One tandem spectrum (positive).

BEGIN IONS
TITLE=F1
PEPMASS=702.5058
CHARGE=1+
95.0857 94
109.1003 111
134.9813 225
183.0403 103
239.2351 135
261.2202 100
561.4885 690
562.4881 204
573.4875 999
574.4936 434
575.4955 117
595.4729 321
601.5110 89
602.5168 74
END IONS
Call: [M+H]+ of PE 33:2, C38H72NO8P (rule-based lipid annotation). Sum composition; the individual chains are not resolved. RT 9.1 min.
Peaks: 595.4729 C35H66NO4P+•; 573.4875 C37H65O4+; 561.4885 C36H65O4+; 261.2202 C18H29O+; 239.2351 C16H31O+; 183.0403 C5H12O5P+; 109.1003 C8H13+; 95.0857 C7H11+

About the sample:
Source given for the study: food metagenome
MS platform: maXis
Study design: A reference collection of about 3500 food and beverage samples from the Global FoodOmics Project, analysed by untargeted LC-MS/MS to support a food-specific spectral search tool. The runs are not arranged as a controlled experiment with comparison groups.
Material: food and beverage
Method: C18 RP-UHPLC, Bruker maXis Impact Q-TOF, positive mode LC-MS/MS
Extract: ethanol
Data set: Global Foodomics dataset 3500
